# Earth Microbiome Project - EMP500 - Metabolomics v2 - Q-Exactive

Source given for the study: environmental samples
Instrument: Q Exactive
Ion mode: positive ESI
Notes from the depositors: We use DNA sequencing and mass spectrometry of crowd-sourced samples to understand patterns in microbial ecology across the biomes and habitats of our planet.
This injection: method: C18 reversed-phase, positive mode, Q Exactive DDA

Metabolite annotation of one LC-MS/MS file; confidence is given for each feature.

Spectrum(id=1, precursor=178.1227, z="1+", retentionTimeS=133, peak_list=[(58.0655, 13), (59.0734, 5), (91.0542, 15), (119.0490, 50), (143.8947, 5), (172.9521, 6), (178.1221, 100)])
Composition C11H16NO+; not identified further.
Fragment ions: 58.0655: C3H8N+ | 91.0542: C7H7+ | 119.0490: C8H7O+ | 178.1221: C11H16NO+ (precursor)
Ranked candidates for C11H16NO [M]+: (3-formylphenyl)methyl-trimethylazanium, C[N+](C)(C)Cc1cccc(C=O)c1, p=0.34 | (2-formylphenyl)methyl-trimethylazanium, C[N+](C)(C)Cc1ccccc1C=O, p=0.27 | trimethyl(phenacyl)azanium, C[N+](C)(C)CC(=O)c1ccccc1, p=0.16 | (4-formylphenyl)methyl-trimethylazanium, C[N+](C)(C)Cc1ccc(C=O)cc1, p=0.04 | not listed, p=0.19

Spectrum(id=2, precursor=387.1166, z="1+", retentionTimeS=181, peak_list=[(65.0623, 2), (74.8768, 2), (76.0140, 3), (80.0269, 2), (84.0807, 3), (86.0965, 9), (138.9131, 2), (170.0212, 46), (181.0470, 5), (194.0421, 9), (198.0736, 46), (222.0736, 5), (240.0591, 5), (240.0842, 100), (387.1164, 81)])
No annotation.

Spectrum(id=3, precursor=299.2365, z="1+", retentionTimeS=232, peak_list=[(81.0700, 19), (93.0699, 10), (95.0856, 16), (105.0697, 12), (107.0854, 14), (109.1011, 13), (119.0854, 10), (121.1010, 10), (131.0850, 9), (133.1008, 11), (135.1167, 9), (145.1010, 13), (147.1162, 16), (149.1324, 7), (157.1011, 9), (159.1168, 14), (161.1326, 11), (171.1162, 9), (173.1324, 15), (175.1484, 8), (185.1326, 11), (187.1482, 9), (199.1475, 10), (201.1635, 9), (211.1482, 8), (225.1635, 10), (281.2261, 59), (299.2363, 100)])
Composition C21H31O+; not identified further. Likely class: Steroids and steroid derivatives.
Fragment ions: 81.0700: C6H9+ | 93.0699: C7H9+ | 95.0856: C7H11+ | 105.0697: C8H9+ | 107.0854: C8H11+ | 109.1011: C8H13+ | 119.0854: C9H11+ | 121.1010: C9H13+ | 131.0850: C10H11+ | 133.1008: C10H13+ | 135.1167: C10H15+ | 145.1010: C11H13+ | 147.1162: C11H15+ | 149.1324: C11H17+ | 157.1011: C12H13+ | 159.1168: C12H15+ | 161.1326: C12H17+ | 171.1162: C13H15+ | 173.1324: C13H17+ | 175.1484: C13H19+ | 185.1326: C14H17+ | 187.1482: C14H19+ | 199.1475: C15H19+ | 201.1635: C15H21+ | 211.1482: C16H19+ | 225.1635: C17H21+ | 281.2261: C21H29+ | 299.2363: C21H31O+ (precursor)

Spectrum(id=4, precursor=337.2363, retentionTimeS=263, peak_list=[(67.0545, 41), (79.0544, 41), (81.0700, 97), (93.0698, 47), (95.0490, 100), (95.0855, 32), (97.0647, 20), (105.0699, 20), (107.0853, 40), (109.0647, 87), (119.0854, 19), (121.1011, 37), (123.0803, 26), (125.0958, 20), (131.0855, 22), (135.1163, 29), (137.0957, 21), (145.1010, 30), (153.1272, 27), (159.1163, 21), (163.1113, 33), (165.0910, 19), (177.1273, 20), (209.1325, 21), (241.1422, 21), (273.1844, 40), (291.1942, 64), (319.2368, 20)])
Unknown.

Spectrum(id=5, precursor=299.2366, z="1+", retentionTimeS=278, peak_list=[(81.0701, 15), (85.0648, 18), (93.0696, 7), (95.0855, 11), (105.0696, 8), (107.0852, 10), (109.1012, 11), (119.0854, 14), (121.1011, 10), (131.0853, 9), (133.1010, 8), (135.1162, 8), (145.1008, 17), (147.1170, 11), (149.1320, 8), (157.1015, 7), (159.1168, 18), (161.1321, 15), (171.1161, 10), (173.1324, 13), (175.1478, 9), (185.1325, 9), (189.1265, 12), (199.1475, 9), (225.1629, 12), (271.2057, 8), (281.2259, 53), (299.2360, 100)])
Composition C21H31O+; not identified further. Likely class: Steroids and steroid derivatives.
Fragment ions: 81.0701: C6H9+ | 85.0648: C5H9O+ | 93.0696: C7H9+ | 95.0855: C7H11+ | 105.0696: C8H9+ | 107.0852: C8H11+ | 109.1012: C8H13+ | 119.0854: C9H11+ | 121.1011: C9H13+ | 131.0853: C10H11+ | 133.1010: C10H13+ | 135.1162: C10H15+ | 145.1008: C11H13+ | 147.1170: C11H15+ | 149.1320: C11H17+ | 157.1015: C12H13+ | 159.1168: C12H15+ | 161.1321: C12H17+ | 171.1161: C13H15+ | 173.1324: C13H17+ | 175.1478: C13H19+ | 185.1325: C14H17+ | 189.1265: C13H17O+ | 199.1475: C15H19+ | 225.1629: C17H21+ | 271.2057: C19H27O+ | 281.2259: C21H29+ | 299.2360: C21H31O+ (precursor)

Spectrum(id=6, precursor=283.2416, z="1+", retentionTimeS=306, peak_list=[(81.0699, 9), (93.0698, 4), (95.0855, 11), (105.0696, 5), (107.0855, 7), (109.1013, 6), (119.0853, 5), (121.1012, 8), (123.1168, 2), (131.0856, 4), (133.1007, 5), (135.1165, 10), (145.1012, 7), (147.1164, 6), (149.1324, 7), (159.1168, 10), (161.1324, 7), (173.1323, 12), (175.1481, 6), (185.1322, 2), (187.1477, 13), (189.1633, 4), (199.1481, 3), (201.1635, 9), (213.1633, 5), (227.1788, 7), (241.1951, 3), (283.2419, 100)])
Composition C21H31+; not identified further.
Fragment ions: 81.0699: C6H9+ | 93.0698: C7H9+ | 95.0855: C7H11+ | 105.0696: C8H9+ | 107.0855: C8H11+ | 109.1013: C8H13+ | 119.0853: C9H11+ | 121.1012: C9H13+ | 123.1168: C9H15+ | 131.0856: C10H11+ | 133.1007: C10H13+ | 135.1165: C10H15+ | 145.1012: C11H13+ | 147.1164: C11H15+ | 149.1324: C11H17+ | 159.1168: C12H15+ | 161.1324: C12H17+ | 173.1323: C13H17+ | 175.1481: C13H19+ | 185.1322: C14H17+ | 187.1477: C14H19+ | 189.1633: C14H21+ | 199.1481: C15H19+ | 201.1635: C15H21+ | 213.1633: C16H21+ | 227.1788: C17H23+ | 241.1951: C18H25+ | 283.2419: C21H31+ (precursor)
Ranked candidates for C21H34O2 [M+H-2H2O]+: C=CC1CCC2C3C(O)CC4CC(O)CCC4(C)C3CCC12C, p=0.16 | C=CC1CCC2C3CCC4CC(O)CCC4(C)C3CC(O)C12C, p=0.09 | not listed, p=0.75

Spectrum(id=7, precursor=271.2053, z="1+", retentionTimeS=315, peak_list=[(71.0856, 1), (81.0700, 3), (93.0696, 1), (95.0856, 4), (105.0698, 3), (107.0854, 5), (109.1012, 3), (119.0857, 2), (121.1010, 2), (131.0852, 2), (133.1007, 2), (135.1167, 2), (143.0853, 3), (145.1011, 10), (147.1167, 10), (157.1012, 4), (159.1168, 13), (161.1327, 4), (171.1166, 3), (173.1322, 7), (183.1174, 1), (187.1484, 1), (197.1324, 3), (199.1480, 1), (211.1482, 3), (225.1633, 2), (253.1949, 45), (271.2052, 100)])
Composition C19H27O+; not identified further. Likely class: Steroids and steroid derivatives.
Fragment ions: 81.0700: C6H9+ | 95.0856: C7H11+ | 105.0698: C8H9+ | 107.0854: C8H11+ | 109.1012: C8H13+ | 119.0857: C9H11+ | 121.1010: C9H13+ | 133.1007: C10H13+ | 135.1167: C10H15+ | 143.0853: C11H11+ | 145.1011: C11H13+ | 147.1167: C11H15+ | 157.1012: C12H13+ | 159.1168: C12H15+ | 161.1327: C12H17+ | 171.1166: C13H15+ | 173.1322: C13H17+ | 197.1324: C15H17+ | 211.1482: C16H19+ | 225.1633: C17H21+ | 253.1949: C19H25+ | 271.2052: C19H27O+ (precursor)

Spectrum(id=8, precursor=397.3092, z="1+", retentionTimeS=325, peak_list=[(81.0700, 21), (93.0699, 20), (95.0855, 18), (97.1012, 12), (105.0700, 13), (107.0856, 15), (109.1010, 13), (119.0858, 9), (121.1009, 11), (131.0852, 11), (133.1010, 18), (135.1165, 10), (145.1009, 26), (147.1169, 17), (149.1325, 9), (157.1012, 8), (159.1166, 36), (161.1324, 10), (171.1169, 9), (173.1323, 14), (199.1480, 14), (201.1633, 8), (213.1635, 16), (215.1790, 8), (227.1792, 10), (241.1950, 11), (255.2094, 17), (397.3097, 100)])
Composition C27H41O2+; not identified further. Likely class: Steroids and steroid derivatives.
Fragment ions: 81.0700: C6H9+ | 93.0699: C7H9+ | 95.0855: C7H11+ | 97.1012: C7H13+ | 105.0700: C8H9+ | 107.0856: C8H11+ | 109.1010: C8H13+ | 119.0858: C9H11+ | 121.1009: C9H13+ | 131.0852: C10H11+ | 133.1010: C10H13+ | 135.1165: C10H15+ | 145.1009: C11H13+ | 147.1169: C11H15+ | 149.1325: C11H17+ | 157.1012: C12H13+ | 159.1166: C12H15+ | 161.1324: C12H17+ | 171.1169: C13H15+ | 173.1323: C13H17+ | 199.1480: C15H19+ | 201.1633: C15H21+ | 213.1635: C16H21+ | 215.1790: C16H23+ | 227.1792: C17H23+ | 241.1950: C18H25+ | 397.3097: C27H41O2+ (precursor)

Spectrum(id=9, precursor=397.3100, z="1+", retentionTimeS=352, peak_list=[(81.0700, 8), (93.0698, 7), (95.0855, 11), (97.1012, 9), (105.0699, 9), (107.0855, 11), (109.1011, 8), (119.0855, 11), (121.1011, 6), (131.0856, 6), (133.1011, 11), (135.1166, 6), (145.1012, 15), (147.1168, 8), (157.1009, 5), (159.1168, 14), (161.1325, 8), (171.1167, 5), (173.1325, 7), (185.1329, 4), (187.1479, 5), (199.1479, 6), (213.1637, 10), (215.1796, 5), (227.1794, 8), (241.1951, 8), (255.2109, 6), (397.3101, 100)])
Composition C27H41O2+; not identified further. Likely class: Steroids and steroid derivatives.
Fragment ions: 81.0700: C6H9+ | 93.0698: C7H9+ | 95.0855: C7H11+ | 97.1012: C7H13+ | 105.0699: C8H9+ | 107.0855: C8H11+ | 109.1011: C8H13+ | 119.0855: C9H11+ | 121.1011: C9H13+ | 131.0856: C10H11+ | 133.1011: C10H13+ | 135.1166: C10H15+ | 145.1012: C11H13+ | 147.1168: C11H15+ | 157.1009: C12H13+ | 159.1168: C12H15+ | 161.1325: C12H17+ | 171.1167: C13H15+ | 173.1325: C13H17+ | 185.1329: C14H17+ | 187.1479: C14H19+ | 199.1479: C15H19+ | 213.1637: C16H21+ | 215.1796: C16H23+ | 227.1794: C17H23+ | 241.1951: C18H25+ | 255.2109: C19H27+ | 397.3101: C27H41O2+ (precursor)

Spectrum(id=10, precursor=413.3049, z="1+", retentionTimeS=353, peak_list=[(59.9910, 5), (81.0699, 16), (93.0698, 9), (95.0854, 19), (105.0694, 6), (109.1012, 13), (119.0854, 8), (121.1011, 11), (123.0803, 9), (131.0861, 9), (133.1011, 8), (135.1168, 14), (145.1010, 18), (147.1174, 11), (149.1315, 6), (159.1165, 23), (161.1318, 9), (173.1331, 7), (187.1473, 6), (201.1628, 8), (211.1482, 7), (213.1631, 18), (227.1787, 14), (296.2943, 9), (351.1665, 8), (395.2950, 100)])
Composition C27H41O3+; not identified further. Likely class: Steroids and steroid derivatives.
Fragment ions: 81.0699: C6H9+ | 93.0698: C7H9+ | 95.0854: C7H11+ | 105.0694: C8H9+ | 109.1012: C8H13+ | 119.0854: C9H11+ | 121.1011: C9H13+ | 123.0803: C8H11O+ | 131.0861: C10H11+ | 133.1011: C10H13+ | 135.1168: C10H15+ | 145.1010: C11H13+ | 147.1174: C11H15+ | 149.1315: C11H17+ | 159.1165: C12H15+ | 161.1318: C12H17+ | 173.1331: C13H17+ | 187.1473: C14H19+ | 201.1628: C15H21+ | 211.1482: C16H19+ | 213.1631: C16H21+ | 227.1787: C17H23+ | 395.2950: C27H39O2+

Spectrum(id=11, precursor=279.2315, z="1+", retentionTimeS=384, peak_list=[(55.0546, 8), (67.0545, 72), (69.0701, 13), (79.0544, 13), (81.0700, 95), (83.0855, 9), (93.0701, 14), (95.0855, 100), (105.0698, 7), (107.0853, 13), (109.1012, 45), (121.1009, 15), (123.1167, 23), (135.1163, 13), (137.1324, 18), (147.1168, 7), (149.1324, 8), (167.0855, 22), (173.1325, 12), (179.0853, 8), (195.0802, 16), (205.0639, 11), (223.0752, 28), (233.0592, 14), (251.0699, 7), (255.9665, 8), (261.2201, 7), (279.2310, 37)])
Composition C18H31O2+; not identified further. Likely class: Fatty Acyls.
Fragment ions: 55.0546: C4H7+ | 67.0545: C5H7+ | 69.0701: C5H9+ | 79.0544: C6H7+ | 81.0700: C6H9+ | 83.0855: C6H11+ | 93.0701: C7H9+ | 95.0855: C7H11+ | 105.0698: C8H9+ | 107.0853: C8H11+ | 109.1012: C8H13+ | 121.1009: C9H13+ | 123.1167: C9H15+ | 135.1163: C10H15+ | 137.1324: C10H17+ | 147.1168: C11H15+ | 149.1324: C11H17+ | 279.2310: C18H31O2+ (precursor)

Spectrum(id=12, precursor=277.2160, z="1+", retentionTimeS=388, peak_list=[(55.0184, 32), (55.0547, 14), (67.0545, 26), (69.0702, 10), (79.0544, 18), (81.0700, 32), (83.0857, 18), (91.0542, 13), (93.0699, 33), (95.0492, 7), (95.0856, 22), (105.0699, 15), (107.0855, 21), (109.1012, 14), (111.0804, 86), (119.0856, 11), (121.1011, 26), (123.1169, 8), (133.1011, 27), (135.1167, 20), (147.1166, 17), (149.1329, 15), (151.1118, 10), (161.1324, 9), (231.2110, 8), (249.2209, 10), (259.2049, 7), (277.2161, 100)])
Composition C18H29O2+; not identified further. May be an in-source fragment.
Fragment ions: 55.0184: C3H3O+ | 55.0547: C4H7+ | 67.0545: C5H7+ | 69.0702: C5H9+ | 79.0544: C6H7+ | 81.0700: C6H9+ | 83.0857: C6H11+ | 91.0542: C7H7+ | 93.0699: C7H9+ | 95.0492: C6H7O+ | 95.0856: C7H11+ | 105.0699: C8H9+ | 107.0855: C8H11+ | 109.1012: C8H13+ | 111.0804: C7H11O+ | 119.0856: C9H11+ | 121.1011: C9H13+ | 123.1169: C9H15+ | 133.1011: C10H13+ | 135.1167: C10H15+ | 147.1166: C11H15+ | 149.1329: C11H17+ | 151.1118: C10H15O+ | 161.1324: C12H17+ | 231.2110: C17H27+ | 249.2209: C17H29O+ | 259.2049: C18H27O+ | 277.2161: C18H29O2+ (precursor)

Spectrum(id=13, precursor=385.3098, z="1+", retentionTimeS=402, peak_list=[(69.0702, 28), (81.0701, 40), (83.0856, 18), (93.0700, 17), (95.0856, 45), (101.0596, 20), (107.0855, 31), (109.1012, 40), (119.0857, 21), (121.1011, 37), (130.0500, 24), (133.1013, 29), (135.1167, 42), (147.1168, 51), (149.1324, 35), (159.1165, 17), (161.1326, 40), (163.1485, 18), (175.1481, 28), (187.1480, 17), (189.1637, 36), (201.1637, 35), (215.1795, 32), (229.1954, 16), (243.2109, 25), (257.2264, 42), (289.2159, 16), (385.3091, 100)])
Composition C26H41O2+; not identified further. Likely class: Steroids and steroid derivatives.
Fragment ions: 69.0702: C5H9+ | 81.0701: C6H9+ | 83.0856: C6H11+ | 93.0700: C7H9+ | 95.0856: C7H11+ | 101.0596: C5H9O2+ | 107.0855: C8H11+ | 109.1012: C8H13+ | 119.0857: C9H11+ | 121.1011: C9H13+ | 133.1013: C10H13+ | 135.1167: C10H15+ | 147.1168: C11H15+ | 149.1324: C11H17+ | 159.1165: C12H15+ | 161.1326: C12H17+ | 163.1485: C12H19+ | 175.1481: C13H19+ | 187.1480: C14H19+ | 189.1637: C14H21+ | 201.1637: C15H21+ | 215.1795: C16H23+ | 229.1954: C17H25+ | 243.2109: C18H27+ | 257.2264: C19H29+ | 289.2159: C19H29O2+ | 385.3091: C26H41O2+ (precursor)

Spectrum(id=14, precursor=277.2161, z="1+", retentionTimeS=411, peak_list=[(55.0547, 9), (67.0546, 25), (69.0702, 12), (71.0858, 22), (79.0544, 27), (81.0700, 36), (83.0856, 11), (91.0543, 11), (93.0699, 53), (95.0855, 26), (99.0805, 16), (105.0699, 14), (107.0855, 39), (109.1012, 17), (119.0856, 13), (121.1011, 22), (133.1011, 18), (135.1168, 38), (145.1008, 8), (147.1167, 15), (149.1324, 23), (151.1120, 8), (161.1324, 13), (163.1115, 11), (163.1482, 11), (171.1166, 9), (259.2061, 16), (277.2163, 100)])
Composition C18H29O2+; not identified further.
Fragment ions: 55.0547: C4H7+ | 67.0546: C5H7+ | 69.0702: C5H9+ | 71.0858: C5H11+ | 79.0544: C6H7+ | 81.0700: C6H9+ | 83.0856: C6H11+ | 91.0543: C7H7+ | 93.0699: C7H9+ | 95.0855: C7H11+ | 99.0805: C6H11O+ | 105.0699: C8H9+ | 107.0855: C8H11+ | 109.1012: C8H13+ | 119.0856: C9H11+ | 121.1011: C9H13+ | 133.1011: C10H13+ | 135.1168: C10H15+ | 145.1008: C11H13+ | 147.1167: C11H15+ | 149.1324: C11H17+ | 151.1120: C10H15O+ | 161.1324: C12H17+ | 163.1115: C11H15O+ | 163.1482: C12H19+ | 259.2061: C18H27O+ | 277.2163: C18H29O2+ (precursor)

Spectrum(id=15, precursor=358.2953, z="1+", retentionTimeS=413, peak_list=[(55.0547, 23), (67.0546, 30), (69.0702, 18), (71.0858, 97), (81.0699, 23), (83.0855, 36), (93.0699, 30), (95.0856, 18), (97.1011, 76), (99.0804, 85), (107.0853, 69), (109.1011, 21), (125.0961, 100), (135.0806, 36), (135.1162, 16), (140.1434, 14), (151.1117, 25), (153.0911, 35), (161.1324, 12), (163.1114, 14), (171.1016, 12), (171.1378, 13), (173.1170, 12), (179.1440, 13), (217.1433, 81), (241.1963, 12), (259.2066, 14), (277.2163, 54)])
Composition C20H40NO4+; not identified further. Likely class: Fatty Acyls.
Fragment ions: 55.0547: C4H7+ | 67.0546: C5H7+ | 69.0702: C5H9+ | 71.0858: C5H11+ | 81.0699: C6H9+ | 83.0855: C6H11+ | 93.0699: C7H9+ | 95.0856: C7H11+ | 97.1011: C7H13+ | 99.0804: C6H11O+ | 107.0853: C8H11+ | 109.1011: C8H13+ | 125.0961: C8H13O+ | 135.0806: C9H11O+ | 135.1162: C10H15+ | 140.1434: C9H18N+ | 151.1117: C10H15O+ | 153.0911: C9H13O2+ | 161.1324: C12H17+ | 163.1114: C11H15O+ | 171.1016: C9H15O3+ | 171.1378: C10H19O2+ | 173.1170: C9H17O3+ | 217.1433: C11H21O4+ | 277.2163: C18H29O2+

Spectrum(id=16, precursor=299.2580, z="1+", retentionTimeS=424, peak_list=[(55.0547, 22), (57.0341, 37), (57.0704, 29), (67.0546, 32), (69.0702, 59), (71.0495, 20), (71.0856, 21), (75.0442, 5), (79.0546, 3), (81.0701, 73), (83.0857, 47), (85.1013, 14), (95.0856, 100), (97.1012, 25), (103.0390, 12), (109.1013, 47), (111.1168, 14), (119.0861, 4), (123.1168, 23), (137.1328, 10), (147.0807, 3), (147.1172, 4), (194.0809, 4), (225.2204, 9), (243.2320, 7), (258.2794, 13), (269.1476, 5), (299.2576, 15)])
Composition C18H35O3+; not identified further.
Fragment ions: 55.0547: C4H7+ | 57.0341: C3H5O+ | 57.0704: C4H9+ | 67.0546: C5H7+ | 69.0702: C5H9+ | 71.0495: C4H7O+ | 71.0856: C5H11+ | 75.0442: C3H7O2+ | 81.0701: C6H9+ | 83.0857: C6H11+ | 85.1013: C6H13+ | 95.0856: C7H11+ | 97.1012: C7H13+ | 103.0390: C4H7O3+ | 109.1013: C8H13+ | 111.1168: C8H15+ | 119.0861: C9H11+ | 123.1168: C9H15+ | 137.1328: C10H17+ | 147.1172: C11H15+ | 225.2204: C15H29O+ | 243.2320: C15H31O2+ | 299.2576: C18H35O3+ (precursor)

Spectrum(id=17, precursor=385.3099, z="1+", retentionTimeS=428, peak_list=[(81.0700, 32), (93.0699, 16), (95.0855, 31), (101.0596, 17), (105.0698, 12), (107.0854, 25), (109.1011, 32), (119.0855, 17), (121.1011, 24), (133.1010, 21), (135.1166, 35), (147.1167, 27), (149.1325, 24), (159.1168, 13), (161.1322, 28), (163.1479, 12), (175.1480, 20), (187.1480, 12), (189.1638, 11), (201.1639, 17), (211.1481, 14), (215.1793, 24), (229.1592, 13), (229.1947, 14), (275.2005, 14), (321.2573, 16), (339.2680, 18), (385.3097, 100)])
Composition C26H41O2+; not identified further. Likely class: Steroids and steroid derivatives.
Fragment ions: 81.0700: C6H9+ | 93.0699: C7H9+ | 95.0855: C7H11+ | 101.0596: C5H9O2+ | 105.0698: C8H9+ | 107.0854: C8H11+ | 109.1011: C8H13+ | 119.0855: C9H11+ | 121.1011: C9H13+ | 133.1010: C10H13+ | 135.1166: C10H15+ | 147.1167: C11H15+ | 149.1325: C11H17+ | 159.1168: C12H15+ | 161.1322: C12H17+ | 163.1479: C12H19+ | 175.1480: C13H19+ | 187.1480: C14H19+ | 189.1638: C14H21+ | 201.1639: C15H21+ | 211.1481: C16H19+ | 215.1793: C16H23+ | 229.1592: C16H21O+ | 229.1947: C17H25+ | 275.2005: C18H27O2+ | 321.2573: C24H33+ | 339.2680: C24H35O+ | 385.3097: C26H41O2+ (precursor)

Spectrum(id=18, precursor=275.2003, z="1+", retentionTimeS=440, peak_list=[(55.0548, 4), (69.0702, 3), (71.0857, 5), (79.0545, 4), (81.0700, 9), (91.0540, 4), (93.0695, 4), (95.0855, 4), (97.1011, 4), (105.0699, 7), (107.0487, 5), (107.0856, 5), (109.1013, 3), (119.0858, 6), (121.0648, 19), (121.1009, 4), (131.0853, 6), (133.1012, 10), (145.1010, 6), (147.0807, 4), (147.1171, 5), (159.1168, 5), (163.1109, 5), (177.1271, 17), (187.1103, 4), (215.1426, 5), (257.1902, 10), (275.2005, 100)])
Composition C18H27O2+; not identified further. Likely class: Fatty Acyls.
Fragment ions: 55.0548: C4H7+ | 69.0702: C5H9+ | 71.0857: C5H11+ | 79.0545: C6H7+ | 81.0700: C6H9+ | 91.0540: C7H7+ | 93.0695: C7H9+ | 95.0855: C7H11+ | 97.1011: C7H13+ | 105.0699: C8H9+ | 107.0487: C7H7O+ | 107.0856: C8H11+ | 109.1013: C8H13+ | 119.0858: C9H11+ | 121.0648: C8H9O+ | 121.1009: C9H13+ | 131.0853: C10H11+ | 133.1012: C10H13+ | 145.1010: C11H13+ | 147.0807: C10H11O+ | 147.1171: C11H15+ | 159.1168: C12H15+ | 163.1109: C11H15O+ | 177.1271: C12H17O+ | 215.1426: C15H19O+ | 257.1902: C18H25O+ | 275.2005: C18H27O2+ (precursor)
Ranked candidates for C18H28O3 [M+H-H2O]+: FA 18:4+1O, CCC=CCC1C(=O)C=CC1CCCCCCCC(=O)O, p=0.12 | 10-OPDA, CCC=CCC1C=CC(=O)C1CCCCCCCC(=O)O, p=0.03 | not listed, p=0.85

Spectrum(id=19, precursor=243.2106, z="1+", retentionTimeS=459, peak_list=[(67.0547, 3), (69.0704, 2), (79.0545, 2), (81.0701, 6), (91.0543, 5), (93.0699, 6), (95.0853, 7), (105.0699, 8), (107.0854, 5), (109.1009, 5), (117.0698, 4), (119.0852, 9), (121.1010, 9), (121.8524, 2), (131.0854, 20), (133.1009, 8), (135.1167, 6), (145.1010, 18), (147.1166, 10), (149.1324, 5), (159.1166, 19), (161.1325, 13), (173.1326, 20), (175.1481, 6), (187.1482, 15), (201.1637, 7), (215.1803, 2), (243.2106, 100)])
Composition C18H27+; not identified further.
Fragment ions: 67.0547: C5H7+ | 69.0704: C5H9+ | 79.0545: C6H7+ | 81.0701: C6H9+ | 91.0543: C7H7+ | 93.0699: C7H9+ | 95.0853: C7H11+ | 105.0699: C8H9+ | 107.0854: C8H11+ | 109.1009: C8H13+ | 117.0698: C9H9+ | 119.0852: C9H11+ | 121.1010: C9H13+ | 131.0854: C10H11+ | 133.1009: C10H13+ | 135.1167: C10H15+ | 145.1010: C11H13+ | 147.1166: C11H15+ | 149.1324: C11H17+ | 159.1166: C12H15+ | 161.1325: C12H17+ | 173.1326: C13H17+ | 175.1481: C13H19+ | 187.1482: C14H19+ | 201.1637: C15H21+ | 215.1803: C16H23+ | 243.2106: C18H27+ (precursor)
Ranked candidates for C18H28O [M+H-H2O]+: CCC=CCC=CCC=CC=CC(O)CC=CCC (in silico), p=0.04 | CCC=CCC=CC=CC(O)CC=CCC=CCC (in silico), p=0.03 | CCC=CCC=CCC=CCC=CC=CC(O)CC (in silico), p=0.03 | not listed, p=0.90

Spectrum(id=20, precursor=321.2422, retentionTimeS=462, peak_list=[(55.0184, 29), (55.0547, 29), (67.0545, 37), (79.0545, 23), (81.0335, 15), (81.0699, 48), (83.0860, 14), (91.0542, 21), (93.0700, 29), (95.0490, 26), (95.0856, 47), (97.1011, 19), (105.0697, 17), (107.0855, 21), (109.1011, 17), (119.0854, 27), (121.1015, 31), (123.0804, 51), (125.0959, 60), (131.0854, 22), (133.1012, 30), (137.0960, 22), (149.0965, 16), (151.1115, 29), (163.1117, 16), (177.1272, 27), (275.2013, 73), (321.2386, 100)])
Unassigned.

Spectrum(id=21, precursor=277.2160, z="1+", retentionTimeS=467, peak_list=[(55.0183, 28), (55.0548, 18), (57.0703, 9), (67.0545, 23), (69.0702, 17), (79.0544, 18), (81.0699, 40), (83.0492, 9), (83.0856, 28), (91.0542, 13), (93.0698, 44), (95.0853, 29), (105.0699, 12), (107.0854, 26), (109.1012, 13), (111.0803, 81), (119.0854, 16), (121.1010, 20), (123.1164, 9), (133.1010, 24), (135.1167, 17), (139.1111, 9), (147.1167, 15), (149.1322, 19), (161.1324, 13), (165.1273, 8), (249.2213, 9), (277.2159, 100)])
Composition C18H29O2+; not identified further.
Fragment ions: 55.0183: C3H3O+ | 55.0548: C4H7+ | 57.0703: C4H9+ | 67.0545: C5H7+ | 69.0702: C5H9+ | 79.0544: C6H7+ | 81.0699: C6H9+ | 83.0492: C5H7O+ | 83.0856: C6H11+ | 91.0542: C7H7+ | 93.0698: C7H9+ | 95.0853: C7H11+ | 105.0699: C8H9+ | 107.0854: C8H11+ | 109.1012: C8H13+ | 111.0803: C7H11O+ | 119.0854: C9H11+ | 121.1010: C9H13+ | 123.1164: C9H15+ | 133.1010: C10H13+ | 135.1167: C10H15+ | 139.1111: C9H15O+ | 147.1167: C11H15+ | 149.1322: C11H17+ | 161.1324: C12H17+ | 165.1273: C11H17O+ | 249.2213: C17H29O+ | 277.2159: C18H29O2+ (precursor)

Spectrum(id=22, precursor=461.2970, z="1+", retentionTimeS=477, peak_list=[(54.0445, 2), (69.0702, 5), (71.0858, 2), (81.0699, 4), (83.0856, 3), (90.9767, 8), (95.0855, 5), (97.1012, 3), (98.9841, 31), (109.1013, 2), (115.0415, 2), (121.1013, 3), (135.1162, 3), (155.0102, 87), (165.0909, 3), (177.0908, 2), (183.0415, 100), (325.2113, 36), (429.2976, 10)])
Unknown.
